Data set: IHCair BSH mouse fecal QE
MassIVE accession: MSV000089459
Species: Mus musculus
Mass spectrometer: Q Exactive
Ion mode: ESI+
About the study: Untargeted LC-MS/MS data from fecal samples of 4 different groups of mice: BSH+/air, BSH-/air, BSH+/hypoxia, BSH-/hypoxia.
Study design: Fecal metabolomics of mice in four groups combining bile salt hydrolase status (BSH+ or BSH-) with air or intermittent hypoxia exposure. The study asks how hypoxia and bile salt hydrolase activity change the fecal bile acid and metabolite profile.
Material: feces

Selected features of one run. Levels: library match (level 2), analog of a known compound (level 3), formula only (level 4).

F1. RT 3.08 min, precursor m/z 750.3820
86.097 : 0.46 "C5H12N+"
120.081 : 0.83 "C8H10N+"
159.092 : 0.98 "C10H11N2+"
235.109 : 0.28 "C12H15N2O3+"
263.103 : 0.77
301.155 : 0.78 "C17H21N2O3+"
318.181 : 0.54 "C17H24N3O3+"
320.124 : 1.00
405.213 : 0.38
750.377 : 0.44 "C38H52N7O9+ precursor"
Identity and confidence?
Likely formula C38H51N7O9 ([M+H]+, ion C38H52N7O9+). Likely class: Polypeptides. Confidence 0.95.

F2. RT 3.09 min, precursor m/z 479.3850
126.022 : 0.03
128.107 : 0.03 "C7H14NO+"
319.243 : 0.02
337.251 : 0.03
408.326 : 0.12 "C28H42NO+ (H9NO3 lost)"
425.353 : 0.18 "C28H45N2O+ (3 H2O lost)"
426.338 : 0.04 "C28H44NO2+ (2 H2O + NH3 lost)"
443.364 : 0.19 "C28H47N2O2+ (2 H2O lost)"
461.375 : 0.12 "C28H49N2O3+ (H2O lost)"
479.385 : 1.00 "C28H51N2O4+ precursor"
Best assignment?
[M+H]+ of C28H50N2O4. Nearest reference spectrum Putrescine-CA, CC(CCC(=O)NCCCCN)C1CCC2C3C(O)CC4CC(O)CCC4(C)C3CC(O)C12C; the fit is partial, so an isomer is as likely.

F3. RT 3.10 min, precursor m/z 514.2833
108.011 : 0.05 "C2H6NO2S+"
126.022 : 1.00 "C2H8NO3S+"
159.117 : 0.06 "C12H15+"
335.238 : 0.18 "C24H31O+"
353.248 : 0.20 "C24H33O2+"
371.259 : 0.06 "C24H35O3+"
460.253 : 0.14
478.263 : 0.27 "C26H40NO5S+ (2 H2O lost)"
496.272 : 0.26 "C26H42NO6S+ (H2O lost)"
514.283 : 0.27 "C26H44NO7S+ precursor"
Best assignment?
Level 3: related to the [M+H-H2O]+ ion of taurohyocholic acid, CC(CCC(=O)NCCS(=O)(=O)O)C1CCC2C3C(O)C(O)C4CC(O)CCC4(C)C3CCC12C, with +O (+15.9949 Da). Ion formula C26H44NO7S+. Probably an extra oxygen (hydroxylated or oxidized form); the site is not known. The link is tentative.

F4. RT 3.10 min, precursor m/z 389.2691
95.086 : 0.16 "C7H11+"
157.101 : 0.14 "C12H13+"
211.149 : 0.15 "C16H19+"
225.164 : 0.16 "C17H21+"
271.206 : 0.14 "C19H27O+"
335.236 : 0.33 "C24H31O+ (3 H2O lost)"
353.248 : 1.00 "C24H33O2+ (2 H2O lost)"
371.183 : 0.18
371.259 : 0.84 "C24H35O3+ (H2O lost)"
389.267 : 0.18 "C24H37O4+ precursor"
Identity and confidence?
The ion is C24H37O4+. Likely class: Steroids and steroid derivatives. Confidence 1.00.

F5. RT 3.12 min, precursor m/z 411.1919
116.071 : 1.00 "C5H10NO2+"
136.076 : 0.62 "C8H10NO+"
268.134 : 0.14 "C17H18NO2+"
411.198 : 0.04
Best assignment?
Likely formula C23H26N2O5 ([M+H]+, ion C23H27N2O5+). Likely class: Carboxylic acids and derivatives. Confidence 0.99.
Chance of each structure for C23H26N2O5 [M+H]+: O=C(CCc1ccccc1)NC(Cc1ccc(O)cc1)C(=O)N1CCCC1C(=O)O (in silico): 19%; other: 81%

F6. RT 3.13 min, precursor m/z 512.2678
126.022 : 1.00 "C2H8NO3S+"
208.064 : 0.25 "C7H14NO4S+"
323.239 : 0.18 "C20H35OS+"
333.223 : 0.17 "C24H29O+"
351.233 : 0.24 "C24H31O2+"
369.243 : 0.19 "C24H33O3+"
387.254 : 0.19 "C24H35O4+"
448.253 : 0.21 "C25H38NO4S+ (CH2O2 + H2O lost)"
476.247 : 0.30 "C26H38NO5S+ (2 H2O lost)"
494.259 : 0.23 "C26H40NO6S+ (H2O lost)"
Annotation?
The ion is C26H42NO7S+. Likely class: Steroids and steroid derivatives. Confidence 0.99.

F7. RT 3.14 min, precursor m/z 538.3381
84.045 : 0.21 "C4H6NO+"
102.055 : 0.20 "C4H8NO2+"
130.050 : 0.48 "C5H8NO3+"
148.061 : 1.00 "C5H10NO4+"
161.133 : 0.09 "C12H17+"
319.242 : 0.15
337.253 : 0.30
355.264 : 0.10 "C24H35O2+"
484.306 : 0.29 "C29H42NO5+ (3 H2O lost)"
502.317 : 0.35 "C29H44NO6+ (2 H2O lost)"
Best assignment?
Likely formula C29H47NO8 ([M+H]+, ion C29H48NO8+). Likely class: Steroids and steroid derivatives. Confidence 0.96.

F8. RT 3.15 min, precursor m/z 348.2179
173.096 : 0.03
209.133 : 0.07
211.112 : 0.21
249.164 : 0.11 "C19H21+ (CH9NO4 lost)"
267.175 : 1.00 "C19H23O+ (CH7NO3 lost)"
285.185 : 0.23 "C19H25O2+ (CH5NO2 lost)"
295.170 : 0.03
313.180 : 0.13 "C20H25O3+ (H2O + NH3 lost)"
331.191 : 0.33 "C20H27O4+ (NH3 lost)"
Identity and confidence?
Likely formula C20H26O4 ([M+NH4]+, ion C20H30NO4+). Confidence 0.99.
Chance of each structure for C20H26O4 [M+NH4]+: C=C(CO)c1ccc2c(c1)C(O)CC1C(C)(C(=O)O)CCCC21C: 7%; 15-Hydroxy-7-oxodehydroabietic acid, CC(C)(O)c1ccc2c(c1)C(=O)CC1C(C)(C(=O)O)CCCC21C: 3%; other: 90%

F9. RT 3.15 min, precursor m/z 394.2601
135.081 : 0.19 "C9H11O+"
209.117 : 0.38 "C12H17O3+"
209.134 : 0.08
211.112 : 0.20 "C15H15O+"
249.165 : 0.06 "C19H21+"
267.175 : 1.00 "C19H23O+"
285.185 : 0.29 "C19H25O2+"
313.180 : 0.16 "C20H25O3+ (C2H11NO2 lost)"
331.191 : 0.73 "C20H27O4+ (C2H9NO lost)"
376.251 : 0.11 "C22H34NO4+ (H2O lost)"
What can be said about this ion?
The ion is C22H36NO5+. Confidence 0.96.

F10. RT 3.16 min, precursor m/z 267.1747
169.102 : 0.12 "C13H13+ (C6H10O lost)"
173.096 : 0.08 "C12H13O+ (C7H10 lost)"
193.102 : 0.07 "C15H13+ (C4H10O lost)"
197.096 : 0.12 "C14H13O+ (C5H10 lost)"
207.118 : 0.08 "C16H15+ (C3H8O lost)"
209.133 : 0.21 "C16H17+ (C3H6O lost)"
211.112 : 1.00 "C15H15O+ (C4H8 lost)"
225.127 : 0.11
249.164 : 0.22 "C19H21+ (H2O lost)"
267.175 : 0.49 "C19H23O+ precursor"
Best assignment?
The ion is C19H23O+. Confidence 0.99.

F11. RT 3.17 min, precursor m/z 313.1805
116.071 : 0.15
154.123 : 0.08
173.096 : 0.08 "C12H13O+"
182.118 : 0.07
209.133 : 0.12 "C16H17+"
211.112 : 0.39 "C15H15O+"
225.128 : 0.07 "C16H17O+ (C4H8O2 lost)"
249.164 : 0.11 "C19H21+ (CH2O2 + H2O lost)"
267.175 : 1.00 "C19H23O+ (CH2O2 lost)"
313.181 : 0.09 "C20H25O3+ precursor"
Best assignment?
The ion is C20H25O3+. Confidence 0.99.

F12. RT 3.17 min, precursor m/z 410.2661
116.071 : 0.10 "C5H10NO2+"
168.139 : 0.44 "C10H18NO+"
196.133 : 1.00 "C11H18NO2+"
267.207 : 0.03
295.202 : 0.12 "C16H27N2O3+"
Annotation?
Likely formula C21H35N3O5 ([M+H]+, ion C21H36N3O5+). Likely class: Carboxylic acids and derivatives. Confidence 0.99.

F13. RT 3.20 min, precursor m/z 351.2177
241.158 : 0.15 "C17H21O+"
251.180 : 0.24 "C19H23+"
257.190 : 0.46 "C18H25O+ (C2H6O4 lost)"
269.191 : 0.67 "C19H25O+ (CH6O4 lost)"
287.164 : 0.20 "C18H23O3+ (C2H8O2 lost)"
287.201 : 0.38 "C19H27O2+ (CH2O2 + H2O lost)"
303.196 : 1.00 "C19H27O3+ (CH4O2 lost)"
315.196 : 0.46 "C20H27O3+ (2 H2O lost)"
333.206 : 0.85 "C20H29O4+ (H2O lost)"
351.216 : 0.93 "C20H31O5+ precursor"
Which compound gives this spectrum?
The ion is C20H31O5+. Likely class: Prenol lipids. Confidence 1.00.

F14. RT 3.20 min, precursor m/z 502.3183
84.045 : 0.22
102.055 : 0.19 "C4H8NO2+"
130.050 : 0.45 "C5H8NO3+"
148.061 : 1.00 "C5H10NO4+"
159.117 : 0.12 "C12H15+"
319.243 : 0.25 "C24H31+"
337.253 : 0.51 "C24H33O+"
355.263 : 0.12 "C24H35O2+"
484.306 : 0.30 "C29H42NO5+ (H2O lost)"
502.319 : 0.36 "C29H44NO6+ precursor"
Best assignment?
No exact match. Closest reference: Thr-bMCA, CC(O)C(NC(=O)CCC(C)C1CCC2C3C(O)C(O)C4CC(O)CCC4(C)C3CCC12C)C(=O)O ([M+H-2H2O]+ 474.3214), shifted by +27.9949 (+CO). That gives C29H44NO6+. The scaffold is a hypothesis.

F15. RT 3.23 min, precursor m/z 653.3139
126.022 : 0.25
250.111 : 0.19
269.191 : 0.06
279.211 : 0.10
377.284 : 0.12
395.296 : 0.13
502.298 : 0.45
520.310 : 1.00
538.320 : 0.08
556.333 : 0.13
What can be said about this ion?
No annotation.

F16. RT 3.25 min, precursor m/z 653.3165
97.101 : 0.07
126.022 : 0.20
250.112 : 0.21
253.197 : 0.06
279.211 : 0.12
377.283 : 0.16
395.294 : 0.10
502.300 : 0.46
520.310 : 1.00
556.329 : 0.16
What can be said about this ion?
No annotation.

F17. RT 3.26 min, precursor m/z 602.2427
148.004 : 0.96
361.253 : 0.06 "C21H38NaOS+"
486.265 : 1.00 "C25H42O7S+•"
504.276 : 0.49 "C26H43NNaO5S+ (H2O4S lost)"
522.284 : 0.04 "C26H45NNaO6S+ (SO3 lost)"
What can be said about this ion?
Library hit: CC(CCC(=O)NCCS(=O)(=O)O)C1CCC2C3CCC4CC(OS(=O)(=O)O)CCC4(C)C3CC(O)C12C; C26H45NO9S2; [M+Na]+. Alternative with the same formula: CC(CCC(=O)NCCS(=O)(=O)O)C1CCC2C3C(O)CC4CC(OS(=O)(=O)O)CCC4(C)C3CCC12C.

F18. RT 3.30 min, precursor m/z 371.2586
95.086 : 0.34 "C7H11+"
157.102 : 0.12 "C12H13+"
197.133 : 0.13 "C15H17+"
211.148 : 0.34 "C16H19+"
252.188 : 0.16 "C19H24+•"
253.195 : 0.12 "C19H25+"
270.199 : 0.16
335.238 : 0.40 "C24H31O+ (2 H2O lost)"
353.248 : 1.00 "C24H33O2+ (H2O lost)"
371.258 : 0.49 "C24H35O3+ precursor"
Best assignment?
Level 3: related to the [M+H-2H2O]+ ion of Muricholic acid, CC(CCC(=O)O)C1CCC2C3C(O)C(O)C4CC(O)CCC4(C)C3CCC12C, with -H2 (-2.0157 Da). Ion formula C24H35O3+. The scaffold is a hypothesis.

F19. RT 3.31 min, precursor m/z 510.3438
102.055 : 0.30 "C4H8NO2+"
120.066 : 1.00 "C4H10NO3+"
159.117 : 0.04
213.124 : 0.09
214.127 : 0.05
319.242 : 0.06
337.253 : 0.14
355.264 : 0.05
456.311 : 0.19 "C28H42NO4+ (3 H2O lost)"
474.321 : 0.24 "C28H44NO5+ (2 H2O lost)"
What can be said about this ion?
Likely formula C28H47NO7 ([M+H]+, ion C28H48NO7+). Likely class: Steroids and steroid derivatives. Confidence 0.95.
Chance of each structure for C28H47NO7 [M+H]+: Thr-bMCA, CC(O)C(NC(=O)CCC(C)C1CCC2C3C(O)C(O)C4CC(O)CCC4(C)C3CCC12C)C(=O)O (in silico): 4%; Thr-CA, CC(O)C(NC(=O)CCC(C)C1CCC2C3C(O)CC4CC(O)CCC4(C)C3CC(O)C12C)C(=O)O: 3%; CC(CCC(=O)NC(CCO)C(=O)O)C1CCC2C3C(O)C(O)C4CC(O)CCC4(C)C3CCC12C (in silico): 3%; other: 90%

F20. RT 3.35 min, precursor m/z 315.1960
95.086 : 0.32 "C7H11+"
109.101 : 1.00 "C8H13+"
147.081 : 0.32 "C10H11O+"
147.117 : 0.56 "C11H15+"
187.112 : 0.40 "C13H15O+"
193.123 : 0.68 "C12H17O2+"
241.195 : 0.42 "C18H25+ (C2H2O3 lost)"
251.180 : 0.50 "C19H23+ (CH2O2 + H2O lost)"
269.190 : 0.84 "C19H25O+ (CH2O2 lost)"
315.196 : 0.45 "C20H27O3+ precursor"
Annotation?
The ion is C20H27O3+. Confidence 1.00.

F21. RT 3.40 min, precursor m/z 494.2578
126.022 : 0.34 "C2H8NO3S+"
155.086 : 0.07 "C12H11+"
197.133 : 0.07 "C15H17+"
209.133 : 1.00 "C16H17+"
227.143 : 0.10 "C16H19O+"
315.211 : 0.11 "C24H27+"
333.222 : 0.37 "C24H29O+"
351.232 : 0.28 "C24H31O2+"
458.236 : 0.07 "C26H36NO4S+ (2 H2O lost)"
476.247 : 0.29 "C26H38NO5S+ (H2O lost)"
Identity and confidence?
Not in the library, but it fragments like a known compound (CC(CCC(=O)NCCS(=O)(=O)O)C1CCC2C3C=CC4CC(=O)CCC4(C)C3CC(O)C12C) offset by -2.0157 = -H2. Formula C26H39NO6S, [M+H]+. The formula is firmer than the structure.

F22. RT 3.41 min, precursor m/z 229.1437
81.070 : 0.17 "C6H9+"
105.070 : 0.15 "C8H9+"
119.086 : 0.12 "C9H11+"
123.117 : 0.17 "C9H15+"
147.117 : 0.88 "C11H15+ (CH6O4 lost)"
157.102 : 0.13 "C12H13+ (H8O4 lost)"
165.128 : 0.37 "C11H17O+ (CH2O2 + H2O lost)"
175.112 : 0.21 "C12H15O+ (3 H2O lost)"
211.133 : 0.13
229.144 : 1.00 "C12H21O4+ precursor"
Identity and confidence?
Level 3: C12H20O4 | [M+H]+ | FA 12:2;O2 or isomer. Only the carbons, unsaturation and extra oxygens of the chain are known. Class: fatty acid.

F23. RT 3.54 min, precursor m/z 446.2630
138.054 : 0.01
218.114 : 0.01
236.126 : 0.18 "C11H19NNaO3+"
286.188 : 0.01
303.205 : 0.10 "C16H28N2NaO2+"
310.779 : 0.01
331.198 : 0.01
349.210 : 0.35 "C17H30N2NaO4+ (C5H7NO lost)"
446.263 : 1.00 "C22H37N3NaO5+ precursor"
Best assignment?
Likely formula C22H37N3O5 ([M+Na]+, ion C22H37N3NaO5+). Confidence 0.93.

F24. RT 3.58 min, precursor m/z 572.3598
136.076 : 0.63 "C8H10NO+"
147.117 : 0.05 "C11H15+"
159.117 : 0.06 "C12H15+"
161.133 : 0.08 "C12H17+"
165.055 : 0.48 "C9H9O3+"
182.081 : 1.00 "C9H12NO3+"
319.242 : 0.10 "C24H31+"
337.253 : 0.23 "C24H33O+"
518.328 : 0.16 "C33H44NO4+ (3 H2O lost)"
536.337 : 0.15 "C33H46NO5+ (2 H2O lost)"
Identity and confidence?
Likely formula C33H49NO7 ([M+H]+, ion C33H50NO7+). Likely class: Steroids and steroid derivatives. Confidence 0.97.

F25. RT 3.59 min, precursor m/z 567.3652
128.071 : 0.48 "C6H10NO2+"
293.226 : 0.22 "C22H29+"
311.237 : 0.39 "C22H31O+"
319.242 : 0.42
337.253 : 0.61
380.298 : 0.24
408.290 : 0.50 "C27H38NO2+"
426.300 : 1.00 "C27H40NO3+"
444.311 : 0.23 "C27H42NO4+"
513.332 : 0.19 "C30H45N2O5+ (3 H2O lost)"
Which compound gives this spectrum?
Likely formula C30H50N2O8 ([M+H]+, ion C30H51N2O8+). Likely class: Steroids and steroid derivatives. Confidence 0.93.
Chance of each structure for C30H50N2O8 [M+H]+: CC(NC(=O)CCC(C)C1CCC2C3C(O)CC4CC(O)CCC4(C)C3CC(O)C12C)C(=O)NC(CO)C(=O)O (in silico): 19%; CC(CCC(=O)N(C)CC(=O)NC(CO)C(=O)O)C1CCC2C3C(O)CC4CC(O)CCC4(C)C3CC(O)C12C (in silico): 4%; other: 77%

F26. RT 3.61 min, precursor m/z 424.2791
116.071 : 0.12 "C5H10NO2+"
168.139 : 0.49 "C10H18NO+"
196.133 : 1.00 "C11H18NO2+"
309.218 : 0.10 "C17H29N2O3+"
353.248 : 0.06
371.257 : 0.06
Which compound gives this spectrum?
Likely formula C22H37N3O5 ([M+H]+, ion C22H38N3O5+). Confidence 0.94.

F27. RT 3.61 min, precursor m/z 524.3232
88.039 : 0.22 "C3H6NO2+"
134.045 : 0.96 "C4H8NO4+"
159.117 : 0.17 "C12H15+"
209.133 : 0.34 "C16H17+"
216.087 : 0.16 "C9H14NO5+"
227.143 : 0.22 "C16H19O+"
319.242 : 0.56
337.253 : 0.94
470.291 : 1.00 "C28H40NO5+ (3 H2O lost)"
488.302 : 0.55 "C28H42NO6+ (2 H2O lost)"
Annotation?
Likely formula C28H45NO8 ([M+H]+, ion C28H46NO8+). Likely class: Steroids and steroid derivatives. Confidence 0.96.

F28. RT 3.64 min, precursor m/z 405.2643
93.070 : 0.04 "C7H9+"
213.128 : 0.05 "C15H17O+"
227.144 : 0.06
241.160 : 0.04 "C17H21O+"
305.227 : 0.04 "C23H29+"
323.237 : 0.07 "C23H31O+ (CH6O4 lost)"
333.222 : 0.28 "C24H29O+ (H8O4 lost)"
351.232 : 0.44 "C24H31O2+ (3 H2O lost)"
369.243 : 0.35 "C24H33O3+ (2 H2O lost)"
387.254 : 1.00 "C24H35O4+ (H2O lost)"
What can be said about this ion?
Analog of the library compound (CC(CCC(=O)OCC=CCO)C1CCC2C3C(=O)CC4CC(O)CCC4(C)C3CC(=O)C12C); mass difference -70.0419, -C4H6O. Likely C24H36O5, observed as [M+H]+. The link is tentative.

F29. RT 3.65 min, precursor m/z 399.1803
147.045 : 0.04 "C9H7O2+"
237.092 : 0.06 "C16H13O2+"
261.091 : 0.05
299.143 : 0.06 "C22H19O+"
317.153 : 0.15 "C22H21O2+ (CH6O4 lost)"
327.138 : 0.09 "C23H19O2+ (H8O4 lost)"
345.149 : 1.00 "C23H21O3+ (3 H2O lost)"
363.161 : 0.10 "C23H23O4+ (2 H2O lost)"
381.170 : 0.10 "C23H25O5+ (H2O lost)"
399.179 : 0.19 "C23H27O6+ precursor"
What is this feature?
The ion is C23H27O6+. Confidence 0.99.

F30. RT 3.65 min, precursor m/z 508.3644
100.076 : 1.00 "C5H10NO+"
101.060 : 0.06 "C5H9O2+"
118.086 : 0.16 "C5H12NO2+"
337.253 : 0.04
355.264 : 0.10
357.270 : 0.06
373.274 : 0.04
454.332 : 0.06 "C29H44NO3+ (3 H2O lost)"
472.343 : 0.17 "C29H46NO4+ (2 H2O lost)"
490.353 : 0.05 "C29H48NO5+ (H2O lost)"
What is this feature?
The ion is C29H50NO6+. Likely class: Steroids and steroid derivatives. Confidence 1.00.

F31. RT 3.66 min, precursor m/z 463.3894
128.107 : 0.02
211.148 : 0.02 "C16H19+"
295.243 : 0.02
321.258 : 0.03
410.342 : 0.16 "C28H44NO+ (2 H2O + NH3 lost)"
427.369 : 0.36 "C28H47N2O+ (2 H2O lost)"
428.353 : 0.06 "C28H46NO2+ (H2O + NH3 lost)"
445.379 : 0.44 "C28H49N2O2+ (H2O lost)"
446.361 : 0.01
463.390 : 1.00 "C28H51N2O3+ precursor"
Annotation?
Likely formula C28H50N2O3 ([M+H]+, ion C28H51N2O3+). Likely class: Steroids and steroid derivatives. Confidence 0.94.

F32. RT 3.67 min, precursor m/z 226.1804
81.070 : 0.23 "C6H9+"
83.086 : 0.20 "C6H11+"
95.086 : 0.19 "C7H11+"
97.101 : 0.12 "C7H13+"
107.086 : 0.15 "C8H11+"
121.101 : 0.13 "C9H13+"
163.148 : 0.32 "C12H19+ (CH5NO2 lost)"
180.175 : 0.68 "C12H22N+ (CH2O2 lost)"
208.170 : 0.22 "C13H22NO+ (H2O lost)"
226.181 : 1.00 "C13H24NO2+ precursor"
Identity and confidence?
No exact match. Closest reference: Brassylic acid, O=C(O)CCCCCCCCCCCC(=O)O ([M+H-H2O]+ 227.1642), shifted by -0.9840 (+HN -O). Ion formula C13H24NO2+. The link is tentative.

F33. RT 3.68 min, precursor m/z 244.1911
81.070 : 0.07 "C6H9+"
83.086 : 0.06 "C6H11+"
95.086 : 0.06 "C7H11+"
107.086 : 0.05 "C8H11+"
163.148 : 0.14 "C12H19+ (CH7NO3 lost)"
180.175 : 0.27 "C12H22N+ (CH2O2 + H2O lost)"
181.159 : 0.05 "C12H21O+ (CH5NO2 lost)"
198.185 : 0.05 "C12H24NO+ (CH2O2 lost)"
208.170 : 0.14 "C13H22NO+ (2 H2O lost)"
226.180 : 1.00 "C13H24NO2+ (H2O lost)"
Which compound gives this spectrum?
Likely formula C13H25NO3 ([M+H]+, ion C13H26NO3+). Likely class: Fatty Acyls. Confidence 0.99.
Chance of each structure for C13H25NO3 [M+H]+: 13-amino-13-oxotridecanoic acid, NC(=O)CCCCCCCCCCCC(=O)O (in silico): 21%; other: 79%

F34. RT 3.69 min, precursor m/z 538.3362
84.045 : 0.18 "C4H6NO+"
130.050 : 0.33 "C5H8NO3+"
148.061 : 0.90 "C5H10NO4+"
159.117 : 0.20 "C12H15+"
209.133 : 0.23 "C16H17+"
227.144 : 0.18 "C16H19O+"
319.242 : 0.36
337.253 : 0.81
484.306 : 1.00 "C29H42NO5+ (3 H2O lost)"
502.315 : 0.51 "C29H44NO6+ (2 H2O lost)"
What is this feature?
Likely formula C29H47NO8 ([M+H]+, ion C29H48NO8+). Likely class: Steroids and steroid derivatives. Confidence 0.92.

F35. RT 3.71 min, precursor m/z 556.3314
126.022 : 0.79 "C2H8NO3S+"
159.117 : 0.26 "C12H15+"
253.196 : 0.42 "C19H25+"
269.190 : 0.36 "C19H25O+"
349.289 : 0.29 "C26H37+"
367.298 : 0.29
377.284 : 0.80 "C27H37O+"
395.296 : 0.45 "C27H39O2+"
502.299 : 0.88 "C29H44NO4S+ (3 H2O lost)"
520.310 : 1.00 "C29H46NO5S+ (2 H2O lost)"
Which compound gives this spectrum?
Likely formula C29H49NO7S ([M+H]+, ion C29H50NO7S+). Likely class: Steroids and steroid derivatives. Confidence 0.84.

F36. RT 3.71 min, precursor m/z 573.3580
126.022 : 0.29 "C2H8NO3S+"
159.117 : 0.11 "C12H15+"
253.195 : 0.16 "C19H25+"
269.191 : 0.12 "C19H25O+"
349.290 : 0.09
367.299 : 0.10 "C26H39O+"
377.284 : 0.28
395.294 : 0.23
502.299 : 0.54 "C29H44NO4S+ (H9NO3 lost)"
520.310 : 1.00 "C29H46NO5S+ (2 H2O + NH3 lost)"
Annotation?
Likely formula C29H49NO7S ([M+NH4]+, ion C29H53N2O7S+). Likely class: Steroids and steroid derivatives. Confidence 0.94.

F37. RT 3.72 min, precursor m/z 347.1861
107.085 : 0.06 "C8H11+"
147.080 : 0.04
227.180 : 0.07 "C17H23+"
237.164 : 0.25 "C18H21+"
255.175 : 0.40 "C18H23O+ (C2H4O4 lost)"
283.170 : 0.09 "C19H23O2+ (CH2O2 + H2O lost)"
301.180 : 1.00 "C19H25O3+ (CH2O2 lost)"
347.185 : 0.14 "C20H27O5+ precursor"
Annotation?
Likely formula C20H26O5 ([M+H]+, ion C20H27O5+). Confidence 0.82.

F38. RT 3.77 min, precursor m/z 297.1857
111.044 : 0.09 "C6H7O2+"
147.117 : 0.06 "C11H15+"
167.086 : 0.10 "C13H11+"
173.133 : 0.13 "C13H17+"
187.148 : 0.07 "C14H19+"
209.133 : 1.00 "C16H17+ (C4H8O2 lost)"
232.927 : 0.07
237.128 : 0.09 "C17H17O+ (C3H8O lost)"
251.180 : 0.87 "C19H23+ (CH2O2 lost)"
297.186 : 0.58 "C20H25O2+ precursor"
What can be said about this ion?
The ion is C20H25O2+. Confidence 1.00.
